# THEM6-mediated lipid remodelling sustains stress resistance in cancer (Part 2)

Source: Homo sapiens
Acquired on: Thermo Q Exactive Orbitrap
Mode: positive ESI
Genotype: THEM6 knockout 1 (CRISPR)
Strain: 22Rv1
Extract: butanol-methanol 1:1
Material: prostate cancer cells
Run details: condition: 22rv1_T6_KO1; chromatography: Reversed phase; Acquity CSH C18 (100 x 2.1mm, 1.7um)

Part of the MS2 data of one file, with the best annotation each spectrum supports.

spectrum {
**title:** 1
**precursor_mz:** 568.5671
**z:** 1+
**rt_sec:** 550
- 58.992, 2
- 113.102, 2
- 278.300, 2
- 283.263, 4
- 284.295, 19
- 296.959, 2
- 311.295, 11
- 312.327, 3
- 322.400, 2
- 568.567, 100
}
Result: The ion is C36H74NO3+. Class: Fatty Acyls. (p = 0.99).
Peaks: m/z 283.263 C18H35O2+; m/z 284.295 C18H38NO+; m/z 311.295 C20H39O2+; m/z 312.327 C20H42NO+; m/z 568.567 precursor

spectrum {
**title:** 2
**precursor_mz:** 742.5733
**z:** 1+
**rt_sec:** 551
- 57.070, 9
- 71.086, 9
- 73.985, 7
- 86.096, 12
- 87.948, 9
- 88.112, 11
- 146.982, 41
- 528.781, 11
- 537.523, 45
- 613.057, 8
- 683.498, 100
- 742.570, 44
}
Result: The ion is C40H82NNaO7P+. Class: Glycerophospholipids. This ion alone may not settle the call. (p = 0.96).
Peaks: m/z 57.070 C4H9+; m/z 71.086 C5H11+; m/z 86.096 C5H12N+; m/z 88.112 C5H14N+; m/z 146.982 C2H5NaO4P+; m/z 537.523 C35H69O3+; m/z 683.498 C37H73NaO7P+ loss of C3H9N; m/z 742.570 precursor

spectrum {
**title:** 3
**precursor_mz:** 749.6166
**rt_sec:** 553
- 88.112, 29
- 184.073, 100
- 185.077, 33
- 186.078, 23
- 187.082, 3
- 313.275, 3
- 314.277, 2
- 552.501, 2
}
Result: No annotation.

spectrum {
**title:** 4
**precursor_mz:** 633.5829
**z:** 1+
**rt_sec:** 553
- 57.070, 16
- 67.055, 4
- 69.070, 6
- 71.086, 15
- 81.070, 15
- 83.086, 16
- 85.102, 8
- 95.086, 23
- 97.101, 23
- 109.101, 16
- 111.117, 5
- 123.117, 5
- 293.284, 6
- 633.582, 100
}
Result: Ion formula probably C41H77O4+. Class: Glycerolipids. (p = 0.81).
Peaks: m/z 57.070 C4H9+; m/z 67.055 C5H7+; m/z 69.070 C5H9+; m/z 71.086 C5H11+; m/z 81.070 C6H9+; m/z 83.086 C6H11+; m/z 85.102 C6H13+; m/z 95.086 C7H11+; m/z 97.101 C7H13+; m/z 109.101 C8H13+; m/z 111.117 C8H15+; m/z 123.117 C9H15+; m/z 293.284 C20H37O+; m/z 633.582 precursor

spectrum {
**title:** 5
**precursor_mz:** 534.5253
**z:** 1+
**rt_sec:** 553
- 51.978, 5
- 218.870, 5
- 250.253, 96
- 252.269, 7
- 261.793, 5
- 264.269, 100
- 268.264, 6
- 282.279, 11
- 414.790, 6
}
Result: Cer 35:1;O2, C35H69NO3, [M+H-H2O]+; ceramide by its class-specific fragments. Only the total of carbons and double bonds is known.
Peaks: m/z 250.253 C17H32N+; m/z 252.269 C17H34N+; m/z 264.269 C18H34N+; m/z 268.264 C17H34NO+; m/z 282.279 C18H36NO+

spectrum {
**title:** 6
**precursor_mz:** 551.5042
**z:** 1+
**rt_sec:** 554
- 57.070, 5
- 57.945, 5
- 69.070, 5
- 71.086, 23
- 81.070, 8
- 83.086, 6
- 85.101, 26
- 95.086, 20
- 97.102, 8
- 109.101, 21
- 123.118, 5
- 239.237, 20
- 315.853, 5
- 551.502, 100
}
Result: The ion is C35H67O4+. Class: Glycerolipids. (p = 1.00).
Peaks: m/z 57.070 C4H9+; m/z 69.070 C5H9+; m/z 71.086 C5H11+; m/z 81.070 C6H9+; m/z 83.086 C6H11+; m/z 85.101 C6H13+; m/z 95.086 C7H11+; m/z 97.102 C7H13+; m/z 109.101 C8H13+; m/z 123.118 C9H15+; m/z 239.237 C16H31O+; m/z 551.502 precursor

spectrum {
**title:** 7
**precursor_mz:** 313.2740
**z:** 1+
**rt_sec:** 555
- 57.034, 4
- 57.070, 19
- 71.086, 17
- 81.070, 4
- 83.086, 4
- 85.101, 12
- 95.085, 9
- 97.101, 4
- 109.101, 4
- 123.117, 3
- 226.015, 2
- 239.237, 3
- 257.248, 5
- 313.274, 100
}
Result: The ion is C19H37O3+. Class: Glycerolipids. (p = 1.00).
Peaks: m/z 57.034 C3H5O+; m/z 57.070 C4H9+; m/z 71.086 C5H11+; m/z 81.070 C6H9+; m/z 83.086 C6H11+; m/z 85.101 C6H13+; m/z 95.085 C7H11+; m/z 97.101 C7H13+; m/z 109.101 C8H13+; m/z 123.117 C9H15+; m/z 239.237 C16H31O+ loss of C3H6O2; m/z 257.248 C16H33O2+ loss of C3H4O; m/z 313.274 precursor

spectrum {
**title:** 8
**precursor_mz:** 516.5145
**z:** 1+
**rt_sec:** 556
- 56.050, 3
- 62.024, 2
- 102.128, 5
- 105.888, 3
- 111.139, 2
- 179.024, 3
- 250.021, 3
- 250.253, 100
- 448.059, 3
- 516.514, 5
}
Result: The ion is C35H66NO+. (p = 0.96).
Peaks: m/z 102.128 C6H16N+; m/z 250.253 C17H32N+; m/z 516.514 precursor

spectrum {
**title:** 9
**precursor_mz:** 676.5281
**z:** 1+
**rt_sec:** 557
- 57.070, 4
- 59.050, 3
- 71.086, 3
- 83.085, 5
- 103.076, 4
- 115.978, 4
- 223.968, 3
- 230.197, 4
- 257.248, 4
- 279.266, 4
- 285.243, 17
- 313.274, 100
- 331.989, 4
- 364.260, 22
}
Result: The ion is C37H75NO7P+. (p = 0.99).
Peaks: m/z 83.085 C6H11+; m/z 103.076 C5H11O2+; m/z 285.243 C17H33O3+; m/z 313.274 C19H37O3+; m/z 364.260 C22H36O4+•

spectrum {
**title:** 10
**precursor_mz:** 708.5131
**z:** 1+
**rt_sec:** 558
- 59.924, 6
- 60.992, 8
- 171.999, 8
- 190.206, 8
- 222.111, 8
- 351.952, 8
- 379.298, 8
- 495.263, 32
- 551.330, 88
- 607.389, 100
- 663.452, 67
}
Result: Unknown.

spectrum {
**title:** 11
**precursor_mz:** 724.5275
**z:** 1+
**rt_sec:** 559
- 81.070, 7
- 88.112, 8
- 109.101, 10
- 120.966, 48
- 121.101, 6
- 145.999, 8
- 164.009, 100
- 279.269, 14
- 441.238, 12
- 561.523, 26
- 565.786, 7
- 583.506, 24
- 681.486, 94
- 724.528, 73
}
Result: Likely formula C39H76NO7P ([M+Na]+, ion C39H76NNaO7P+). Class: Glycerophospholipids. (p = 0.95).
Peaks: m/z 81.070 C6H9+; m/z 88.112 C5H14N+; m/z 109.101 C8H13+; m/z 121.101 C9H13+; m/z 164.009 C2H8NNaO4P+; m/z 279.269 C19H35O+; m/z 441.238 C21H39NaO6P+; m/z 583.506 C37H68NaO3+; m/z 681.486 C37H71NaO7P+ loss of C2H5N; m/z 724.528 precursor

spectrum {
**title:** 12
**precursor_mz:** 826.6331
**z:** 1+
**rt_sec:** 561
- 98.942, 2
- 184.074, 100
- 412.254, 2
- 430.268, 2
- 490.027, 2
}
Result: The ion is C47H89NO8P+. (p = 0.93).
Peaks: m/z 184.074 C5H15NO4P+
